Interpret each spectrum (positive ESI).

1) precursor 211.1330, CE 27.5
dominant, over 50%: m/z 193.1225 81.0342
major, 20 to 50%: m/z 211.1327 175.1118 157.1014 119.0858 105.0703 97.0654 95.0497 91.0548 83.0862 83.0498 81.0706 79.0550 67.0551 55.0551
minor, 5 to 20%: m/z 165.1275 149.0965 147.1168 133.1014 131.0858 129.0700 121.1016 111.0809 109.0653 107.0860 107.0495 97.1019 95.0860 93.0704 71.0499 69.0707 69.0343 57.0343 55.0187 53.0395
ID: Ion formula C12H19O3+; adduct and structure open.
Peaks:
- 53.0395 = C4H5+
- 55.0187 = C3H3O+
- 55.0551 = C4H7+
- 57.0343 = C3H5O+
- 67.0551 = C5H7+
- 69.0343 = C4H5O+
- 69.0707 = C5H9+
- 71.0499 = C4H7O+
- 79.0550 = C6H7+
- 81.0342 = C5H5O+
- 81.0706 = C6H9+
- 83.0498 = C5H7O+
- 83.0862 = C6H11+
- 91.0548 = C7H7+
- 93.0704 = C7H9+
- 95.0497 = C6H7O+
- 95.0860 = C7H11+
- 97.0654 = C6H9O+
- 97.1019 = C7H13+
- 105.0703 = C8H9+
- 107.0495 = C7H7O+
- 107.0860 = C8H11+
- 109.0653 = C7H9O+
- 111.0809 = C7H11O+
- 119.0858 = C9H11+ (C3H8O3 lost)
- 121.1016 = C9H13+ (C3H6O3 lost)
- 129.0700 = C10H9+ (C2H10O3 lost)
- 131.0858 = C10H11+ (C2H8O3 lost)
- 133.1014 = C10H13+ (C2H6O3 lost)
- 147.1168 = C11H15+ (CH2O2 + H2O lost)
- 149.0965 = C10H13O+ (C2H6O2 lost)
- 157.1014 = C12H13+ (3 H2O lost)
- 165.1275 = C11H17O+ (CH2O2 lost)
- 175.1118 = C12H15O+ (2 H2O lost)
- 193.1225 = C12H17O2+ (H2O lost)
- 211.1327 = C12H19O3+ (precursor)
Ranked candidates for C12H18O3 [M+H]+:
- 2-furan-octanoic acid, O=C(O)CCCCCCCc1ccco1, p=0.47
- not listed, p=0.53

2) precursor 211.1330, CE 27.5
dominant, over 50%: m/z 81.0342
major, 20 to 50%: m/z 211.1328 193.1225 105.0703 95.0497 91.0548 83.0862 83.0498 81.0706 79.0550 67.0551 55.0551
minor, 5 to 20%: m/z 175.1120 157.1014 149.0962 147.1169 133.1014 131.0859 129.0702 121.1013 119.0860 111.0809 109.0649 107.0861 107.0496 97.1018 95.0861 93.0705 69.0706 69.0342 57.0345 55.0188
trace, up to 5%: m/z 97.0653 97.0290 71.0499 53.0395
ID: Ion formula C12H19O3+; adduct and structure open.
Peaks:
- 53.0395 = C4H5+
- 55.0188 = C3H3O+
- 55.0551 = C4H7+
- 57.0345 = C3H5O+
- 67.0551 = C5H7+
- 69.0342 = C4H5O+
- 69.0706 = C5H9+
- 71.0499 = C4H7O+
- 79.0550 = C6H7+
- 81.0342 = C5H5O+
- 81.0706 = C6H9+
- 83.0498 = C5H7O+
- 83.0862 = C6H11+
- 91.0548 = C7H7+
- 93.0705 = C7H9+
- 95.0497 = C6H7O+
- 95.0861 = C7H11+
- 97.0290 = C5H5O2+
- 97.0653 = C6H9O+
- 97.1018 = C7H13+
- 105.0703 = C8H9+
- 107.0496 = C7H7O+
- 107.0861 = C8H11+
- 109.0649 = C7H9O+
- 111.0809 = C7H11O+
- 119.0860 = C9H11+ (C3H8O3 lost)
- 121.1013 = C9H13+ (C3H6O3 lost)
- 129.0702 = C10H9+ (C2H10O3 lost)
- 131.0859 = C10H11+ (C2H8O3 lost)
- 133.1014 = C10H13+ (C2H6O3 lost)
- 147.1169 = C11H15+ (CH2O2 + H2O lost)
- 149.0962 = C10H13O+ (C2H6O2 lost)
- 157.1014 = C12H13+ (3 H2O lost)
- 175.1120 = C12H15O+ (2 H2O lost)
- 193.1225 = C12H17O2+ (H2O lost)
- 211.1328 = C12H19O3+ (precursor)
Ranked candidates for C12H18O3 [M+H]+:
- 2-furan-octanoic acid, O=C(O)CCCCCCCc1ccco1, p=0.47
- not listed, p=0.53

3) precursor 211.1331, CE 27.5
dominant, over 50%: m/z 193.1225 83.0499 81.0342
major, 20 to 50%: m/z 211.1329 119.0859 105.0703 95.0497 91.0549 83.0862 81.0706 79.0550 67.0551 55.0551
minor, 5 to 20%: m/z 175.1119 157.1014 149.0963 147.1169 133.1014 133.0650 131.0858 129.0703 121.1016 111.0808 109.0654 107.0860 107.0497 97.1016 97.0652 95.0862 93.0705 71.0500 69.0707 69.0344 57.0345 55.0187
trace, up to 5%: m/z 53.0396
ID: Ion formula C12H19O3+; adduct and structure open.
Peaks:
- 53.0396 = C4H5+
- 55.0187 = C3H3O+
- 55.0551 = C4H7+
- 57.0345 = C3H5O+
- 67.0551 = C5H7+
- 69.0344 = C4H5O+
- 69.0707 = C5H9+
- 71.0500 = C4H7O+
- 79.0550 = C6H7+
- 81.0342 = C5H5O+
- 81.0706 = C6H9+
- 83.0499 = C5H7O+
- 83.0862 = C6H11+
- 91.0549 = C7H7+
- 93.0705 = C7H9+
- 95.0497 = C6H7O+
- 95.0862 = C7H11+
- 97.0652 = C6H9O+
- 97.1016 = C7H13+
- 105.0703 = C8H9+
- 107.0497 = C7H7O+
- 107.0860 = C8H11+
- 109.0654 = C7H9O+
- 111.0808 = C7H11O+
- 119.0859 = C9H11+ (C3H8O3 lost)
- 121.1016 = C9H13+ (C3H6O3 lost)
- 129.0703 = C10H9+ (C2H10O3 lost)
- 131.0858 = C10H11+ (C2H8O3 lost)
- 133.0650 = C9H9O+ (C3H10O2 lost)
- 133.1014 = C10H13+ (C2H6O3 lost)
- 147.1169 = C11H15+ (CH2O2 + H2O lost)
- 149.0963 = C10H13O+ (C2H6O2 lost)
- 157.1014 = C12H13+ (3 H2O lost)
- 175.1119 = C12H15O+ (2 H2O lost)
- 193.1225 = C12H17O2+ (H2O lost)
- 211.1329 = C12H19O3+ (precursor)
Ranked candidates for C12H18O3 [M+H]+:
- 2-furan-octanoic acid, O=C(O)CCCCCCCc1ccco1, p=0.47
- not listed, p=0.53

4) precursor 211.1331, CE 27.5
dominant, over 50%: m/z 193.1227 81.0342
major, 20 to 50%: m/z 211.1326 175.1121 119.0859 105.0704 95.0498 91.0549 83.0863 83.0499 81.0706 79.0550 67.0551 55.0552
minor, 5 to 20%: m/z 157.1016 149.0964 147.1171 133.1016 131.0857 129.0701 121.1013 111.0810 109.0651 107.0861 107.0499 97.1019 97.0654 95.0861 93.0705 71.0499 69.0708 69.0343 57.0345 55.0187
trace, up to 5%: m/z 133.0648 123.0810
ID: Ion formula C12H19O3+; adduct and structure open.
Peaks:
- 55.0187 = C3H3O+
- 55.0552 = C4H7+
- 57.0345 = C3H5O+
- 67.0551 = C5H7+
- 69.0343 = C4H5O+
- 69.0708 = C5H9+
- 71.0499 = C4H7O+
- 79.0550 = C6H7+
- 81.0342 = C5H5O+
- 81.0706 = C6H9+
- 83.0499 = C5H7O+
- 83.0863 = C6H11+
- 91.0549 = C7H7+
- 93.0705 = C7H9+
- 95.0498 = C6H7O+
- 95.0861 = C7H11+
- 97.0654 = C6H9O+
- 97.1019 = C7H13+
- 105.0704 = C8H9+
- 107.0499 = C7H7O+
- 107.0861 = C8H11+
- 109.0651 = C7H9O+
- 111.0810 = C7H11O+
- 119.0859 = C9H11+ (C3H8O3 lost)
- 121.1013 = C9H13+ (C3H6O3 lost)
- 123.0810 = C8H11O+ (C4H8O2 lost)
- 129.0701 = C10H9+ (C2H10O3 lost)
- 131.0857 = C10H11+ (C2H8O3 lost)
- 133.0648 = C9H9O+ (C3H10O2 lost)
- 133.1016 = C10H13+ (C2H6O3 lost)
- 147.1171 = C11H15+ (CH2O2 + H2O lost)
- 149.0964 = C10H13O+ (C2H6O2 lost)
- 157.1016 = C12H13+ (3 H2O lost)
- 175.1121 = C12H15O+ (2 H2O lost)
- 193.1227 = C12H17O2+ (H2O lost)
- 211.1326 = C12H19O3+ (precursor)
Ranked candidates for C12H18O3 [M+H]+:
- 2-furan-octanoic acid, O=C(O)CCCCCCCc1ccco1, p=0.47
- not listed, p=0.53

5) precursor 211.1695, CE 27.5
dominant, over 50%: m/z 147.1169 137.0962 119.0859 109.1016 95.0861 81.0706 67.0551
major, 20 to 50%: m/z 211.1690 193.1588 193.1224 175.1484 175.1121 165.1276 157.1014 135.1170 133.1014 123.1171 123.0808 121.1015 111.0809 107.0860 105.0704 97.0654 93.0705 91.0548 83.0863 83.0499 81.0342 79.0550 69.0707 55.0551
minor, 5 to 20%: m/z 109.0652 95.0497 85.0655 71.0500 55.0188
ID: Ion formula C13H23O2+; adduct and structure open.
Peaks:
- 55.0188 = C3H3O+
- 55.0551 = C4H7+
- 67.0551 = C5H7+
- 69.0707 = C5H9+
- 71.0500 = C4H7O+
- 79.0550 = C6H7+
- 81.0342 = C5H5O+
- 81.0706 = C6H9+
- 83.0499 = C5H7O+
- 83.0863 = C6H11+
- 85.0655 = C5H9O+
- 91.0548 = C7H7+
- 93.0705 = C7H9+
- 95.0497 = C6H7O+
- 95.0861 = C7H11+
- 97.0654 = C6H9O+
- 105.0704 = C8H9+
- 107.0860 = C8H11+
- 109.0652 = C7H9O+
- 109.1016 = C8H13+
- 111.0809 = C7H11O+
- 121.1015 = C9H13+ (C4H10O2 lost)
- 123.0808 = C8H11O+ (C5H12O lost)
- 123.1171 = C9H15+ (C4H8O2 lost)
- 133.1014 = C10H13+ (C3H10O2 lost)
- 135.1170 = C10H15+ (C3H8O2 lost)
- 137.0962 = C9H13O+ (C4H10O lost)
- 147.1169 = C11H15+ (C2H8O2 lost)
- 165.1276 = C11H17O+ (C2H6O lost)
- 175.1484 = C13H19+ (2 H2O lost)
- 193.1588 = C13H21O+ (H2O lost)
- 211.1690 = C13H23O2+ (precursor)

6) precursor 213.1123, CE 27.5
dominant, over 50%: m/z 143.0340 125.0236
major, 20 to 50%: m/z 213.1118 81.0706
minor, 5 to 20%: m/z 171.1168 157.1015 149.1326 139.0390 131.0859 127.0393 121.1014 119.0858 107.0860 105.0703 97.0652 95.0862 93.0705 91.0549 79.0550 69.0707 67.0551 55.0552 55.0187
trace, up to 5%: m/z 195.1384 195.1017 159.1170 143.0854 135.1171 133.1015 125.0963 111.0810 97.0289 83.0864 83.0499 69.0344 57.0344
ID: Likely formula C11H16O4 ([M+H]+, ion C11H17O4+).
Peaks:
- 55.0187 = C3H3O+
- 55.0552 = C4H7+
- 57.0344 = C3H5O+
- 67.0551 = C5H7+
- 69.0707 = C5H9+
- 79.0550 = C6H7+
- 81.0706 = C6H9+
- 83.0499 = C5H7O+
- 83.0864 = C6H11+
- 91.0549 = C7H7+
- 93.0705 = C7H9+
- 95.0862 = C7H11+
- 97.0289 = C5H5O2+
- 97.0652 = C6H9O+
- 105.0703 = C8H9+
- 107.0860 = C8H11+
- 119.0858 = C9H11+ (C2H6O4 lost)
- 121.1014 = C9H13+ (C2H4O4 lost)
- 125.0236 = C6H5O3+ (C5H12O lost)
- 127.0393 = C6H7O3+ (C5H10O lost)
- 131.0859 = C10H11+ (CH6O4 lost)
- 133.1015 = C10H13+ (CH4O4 lost)
- 139.0390 = C7H7O3+ (C4H10O lost)
- 143.0340 = C6H7O4+ (C5H10 lost)
- 195.1017 = C11H15O3+ (H2O lost)
- 213.1118 = C11H17O4+ (precursor)

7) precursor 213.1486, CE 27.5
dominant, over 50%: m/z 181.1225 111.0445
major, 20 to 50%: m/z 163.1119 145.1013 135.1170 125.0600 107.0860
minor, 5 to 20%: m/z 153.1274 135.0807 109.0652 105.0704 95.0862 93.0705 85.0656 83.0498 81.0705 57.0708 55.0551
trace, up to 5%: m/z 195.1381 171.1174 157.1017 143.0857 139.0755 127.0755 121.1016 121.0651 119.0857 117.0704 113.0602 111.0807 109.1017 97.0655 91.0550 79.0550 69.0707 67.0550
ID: Ion formula C12H21O3+; adduct and structure open.
Peaks:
- 55.0551 = C4H7+
- 57.0708 = C4H9+
- 69.0707 = C5H9+
- 79.0550 = C6H7+
- 81.0705 = C6H9+
- 83.0498 = C5H7O+
- 85.0656 = C5H9O+
- 91.0550 = C7H7+
- 93.0705 = C7H9+
- 95.0862 = C7H11+
- 97.0655 = C6H9O+
- 105.0704 = C8H9+
- 107.0860 = C8H11+
- 109.0652 = C7H9O+
- 111.0445 = C6H7O2+
- 125.0600 = C7H9O2+ (C5H12O lost)
- 135.0807 = C9H11O+ (C3H10O2 lost)
- 135.1170 = C10H15+ (C2H6O3 lost)
- 139.0755 = C8H11O2+ (C4H10O lost)
- 145.1013 = C11H13+ (CH8O3 lost)
- 153.1274 = C10H17O+ (C2H4O2 lost)
- 163.1119 = C11H15O+ (CH6O2 lost)
- 181.1225 = C11H17O2+ (CH4O lost)
- 195.1381 = C12H19O2+ (H2O lost)

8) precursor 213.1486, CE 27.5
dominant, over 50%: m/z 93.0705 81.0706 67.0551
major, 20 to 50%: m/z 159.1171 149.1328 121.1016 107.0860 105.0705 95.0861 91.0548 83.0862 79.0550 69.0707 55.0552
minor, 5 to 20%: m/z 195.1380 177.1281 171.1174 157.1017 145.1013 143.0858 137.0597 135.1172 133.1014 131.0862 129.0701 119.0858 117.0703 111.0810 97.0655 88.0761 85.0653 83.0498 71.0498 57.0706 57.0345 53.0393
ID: Ion formula C12H21O3+; adduct and structure open.
Peaks:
- 53.0393 = C4H5+
- 55.0552 = C4H7+
- 57.0345 = C3H5O+
- 57.0706 = C4H9+
- 67.0551 = C5H7+
- 69.0707 = C5H9+
- 71.0498 = C4H7O+
- 79.0550 = C6H7+
- 81.0706 = C6H9+
- 83.0498 = C5H7O+
- 83.0862 = C6H11+
- 85.0653 = C5H9O+
- 91.0548 = C7H7+
- 93.0705 = C7H9+
- 95.0861 = C7H11+
- 97.0655 = C6H9O+
- 105.0705 = C8H9+
- 107.0860 = C8H11+
- 111.0810 = C7H11O+
- 117.0703 = C9H9+ (C3H12O3 lost)
- 119.0858 = C9H11+ (C3H10O3 lost)
- 121.1016 = C9H13+ (C3H8O3 lost)
- 129.0701 = C10H9+ (C2H12O3 lost)
- 131.0862 = C10H11+ (C2H10O3 lost)
- 133.1014 = C10H13+ (C2H8O3 lost)
- 135.1172 = C10H15+ (C2H6O3 lost)
- 143.0858 = C11H11+ (CH10O3 lost)
- 145.1013 = C11H13+ (CH8O3 lost)
- 149.1328 = C11H17+ (CH2O2 + H2O lost)
- 159.1171 = C12H15+ (3 H2O lost)
- 177.1281 = C12H17O+ (2 H2O lost)
- 195.1380 = C12H19O2+ (H2O lost)
Ranked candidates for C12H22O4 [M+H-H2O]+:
- Dodecanedioic acid, O=C(O)CCCCCCCCCCC(=O)O, p=0.13
- not listed, p=0.87

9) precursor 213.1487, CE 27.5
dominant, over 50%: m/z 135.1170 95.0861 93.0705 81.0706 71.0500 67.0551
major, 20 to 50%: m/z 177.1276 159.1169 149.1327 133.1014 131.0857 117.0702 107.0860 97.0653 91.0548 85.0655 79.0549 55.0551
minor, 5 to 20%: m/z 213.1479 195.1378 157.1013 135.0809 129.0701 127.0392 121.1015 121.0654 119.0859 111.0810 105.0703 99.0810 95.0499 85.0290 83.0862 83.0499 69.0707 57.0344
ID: Ion formula C12H21O3+; adduct and structure open.
Peaks:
- 55.0551 = C4H7+
- 57.0344 = C3H5O+
- 67.0551 = C5H7+
- 69.0707 = C5H9+
- 71.0500 = C4H7O+
- 79.0549 = C6H7+
- 81.0706 = C6H9+
- 83.0499 = C5H7O+
- 83.0862 = C6H11+
- 85.0290 = C4H5O2+
- 85.0655 = C5H9O+
- 91.0548 = C7H7+
- 93.0705 = C7H9+
- 95.0499 = C6H7O+
- 95.0861 = C7H11+
- 97.0653 = C6H9O+
- 99.0810 = C6H11O+
- 105.0703 = C8H9+
- 107.0860 = C8H11+
- 111.0810 = C7H11O+
- 117.0702 = C9H9+ (C3H12O3 lost)
- 119.0859 = C9H11+ (C3H10O3 lost)
- 121.1015 = C9H13+ (C3H8O3 lost)
- 127.0392 = C6H7O3+ (C6H14 lost)
- 129.0701 = C10H9+ (C2H12O3 lost)
- 131.0857 = C10H11+ (C2H10O3 lost)
- 133.1014 = C10H13+ (C2H8O3 lost)
- 135.0809 = C9H11O+ (C3H10O2 lost)
- 135.1170 = C10H15+ (C2H6O3 lost)
- 149.1327 = C11H17+ (CH2O2 + H2O lost)
- 159.1169 = C12H15+ (3 H2O lost)
- 177.1276 = C12H17O+ (2 H2O lost)
- 195.1378 = C12H19O2+ (H2O lost)
- 213.1479 = C12H21O3+ (precursor)

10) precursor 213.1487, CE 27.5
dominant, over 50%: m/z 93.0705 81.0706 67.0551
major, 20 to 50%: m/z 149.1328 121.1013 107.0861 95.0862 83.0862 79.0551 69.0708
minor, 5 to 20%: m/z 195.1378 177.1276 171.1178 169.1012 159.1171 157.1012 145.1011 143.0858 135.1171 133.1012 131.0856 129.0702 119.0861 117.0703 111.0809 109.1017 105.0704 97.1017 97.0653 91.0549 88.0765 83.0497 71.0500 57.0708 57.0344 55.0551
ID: Ion formula C12H21O3+; adduct and structure open.
Peaks:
- 55.0551 = C4H7+
- 57.0344 = C3H5O+
- 57.0708 = C4H9+
- 67.0551 = C5H7+
- 69.0708 = C5H9+
- 71.0500 = C4H7O+
- 79.0551 = C6H7+
- 81.0706 = C6H9+
- 83.0497 = C5H7O+
- 83.0862 = C6H11+
- 91.0549 = C7H7+
- 93.0705 = C7H9+
- 95.0862 = C7H11+
- 97.0653 = C6H9O+
- 97.1017 = C7H13+
- 105.0704 = C8H9+
- 107.0861 = C8H11+
- 109.1017 = C8H13+
- 111.0809 = C7H11O+
- 117.0703 = C9H9+ (C3H12O3 lost)
- 119.0861 = C9H11+ (C3H10O3 lost)
- 121.1013 = C9H13+ (C3H8O3 lost)
- 129.0702 = C10H9+ (C2H12O3 lost)
- 131.0856 = C10H11+ (C2H10O3 lost)
- 133.1012 = C10H13+ (C2H8O3 lost)
- 135.1171 = C10H15+ (C2H6O3 lost)
- 143.0858 = C11H11+ (CH10O3 lost)
- 145.1011 = C11H13+ (CH8O3 lost)
- 149.1328 = C11H17+ (CH2O2 + H2O lost)
- 159.1171 = C12H15+ (3 H2O lost)
- 177.1276 = C12H17O+ (2 H2O lost)
- 195.1378 = C12H19O2+ (H2O lost)
Ranked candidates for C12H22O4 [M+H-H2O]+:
- Dodecanedioic acid, O=C(O)CCCCCCCCCCC(=O)O, p=0.13
- not listed, p=0.87

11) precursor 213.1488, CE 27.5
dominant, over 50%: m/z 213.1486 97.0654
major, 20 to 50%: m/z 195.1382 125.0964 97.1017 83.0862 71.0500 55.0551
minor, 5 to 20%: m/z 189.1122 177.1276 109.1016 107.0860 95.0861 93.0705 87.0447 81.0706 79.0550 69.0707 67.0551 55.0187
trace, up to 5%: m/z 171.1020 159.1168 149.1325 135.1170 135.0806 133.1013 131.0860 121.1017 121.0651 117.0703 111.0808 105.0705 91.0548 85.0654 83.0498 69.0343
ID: Ion formula C12H21O3+; adduct and structure open.
Peaks:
- 55.0187 = C3H3O+
- 55.0551 = C4H7+
- 67.0551 = C5H7+
- 69.0343 = C4H5O+
- 69.0707 = C5H9+
- 71.0500 = C4H7O+
- 79.0550 = C6H7+
- 81.0706 = C6H9+
- 83.0498 = C5H7O+
- 83.0862 = C6H11+
- 85.0654 = C5H9O+
- 87.0447 = C4H7O2+
- 91.0548 = C7H7+
- 93.0705 = C7H9+
- 95.0861 = C7H11+
- 97.0654 = C6H9O+
- 97.1017 = C7H13+
- 107.0860 = C8H11+
- 109.1016 = C8H13+
- 111.0808 = C7H11O+
- 117.0703 = C9H9+ (C3H12O3 lost)
- 125.0964 = C8H13O+ (C4H8O2 lost)
- 131.0860 = C10H11+ (C2H10O3 lost)
- 133.1013 = C10H13+ (C2H8O3 lost)
- 135.0806 = C9H11O+ (C3H10O2 lost)
- 135.1170 = C10H15+ (C2H6O3 lost)
- 149.1325 = C11H17+ (CH2O2 + H2O lost)
- 159.1168 = C12H15+ (3 H2O lost)
- 177.1276 = C12H17O+ (2 H2O lost)
- 195.1382 = C12H19O2+ (H2O lost)
- 213.1486 = C12H21O3+ (precursor)

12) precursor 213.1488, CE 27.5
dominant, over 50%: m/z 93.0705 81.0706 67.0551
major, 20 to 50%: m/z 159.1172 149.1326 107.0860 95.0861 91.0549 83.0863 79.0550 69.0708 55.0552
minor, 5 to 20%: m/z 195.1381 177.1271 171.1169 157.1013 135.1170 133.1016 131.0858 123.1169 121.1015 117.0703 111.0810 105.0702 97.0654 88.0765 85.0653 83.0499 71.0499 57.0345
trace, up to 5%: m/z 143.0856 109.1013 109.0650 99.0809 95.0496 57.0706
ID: Ion formula C12H21O3+; adduct and structure open.
Peaks:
- 55.0552 = C4H7+
- 57.0345 = C3H5O+
- 57.0706 = C4H9+
- 67.0551 = C5H7+
- 69.0708 = C5H9+
- 71.0499 = C4H7O+
- 79.0550 = C6H7+
- 81.0706 = C6H9+
- 83.0499 = C5H7O+
- 83.0863 = C6H11+
- 85.0653 = C5H9O+
- 91.0549 = C7H7+
- 93.0705 = C7H9+
- 95.0496 = C6H7O+
- 95.0861 = C7H11+
- 97.0654 = C6H9O+
- 99.0809 = C6H11O+
- 105.0702 = C8H9+
- 107.0860 = C8H11+
- 109.0650 = C7H9O+
- 109.1013 = C8H13+
- 111.0810 = C7H11O+
- 117.0703 = C9H9+ (C3H12O3 lost)
- 121.1015 = C9H13+ (C3H8O3 lost)
- 123.1169 = C9H15+ (C3H6O3 lost)
- 131.0858 = C10H11+ (C2H10O3 lost)
- 133.1016 = C10H13+ (C2H8O3 lost)
- 135.1170 = C10H15+ (C2H6O3 lost)
- 143.0856 = C11H11+ (CH10O3 lost)
- 149.1326 = C11H17+ (CH2O2 + H2O lost)
- 159.1172 = C12H15+ (3 H2O lost)
- 177.1271 = C12H17O+ (2 H2O lost)
- 195.1381 = C12H19O2+ (H2O lost)
Ranked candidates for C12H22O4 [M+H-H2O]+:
- Dodecanedioic acid, O=C(O)CCCCCCCCCCC(=O)O, p=0.13
- not listed, p=0.87

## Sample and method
Species named by the depositors: Solanum nigrum
Instrument: Q Exactive
Project: Reference metabolome of Solanum nigrum, several tissues, redundant spectra removed
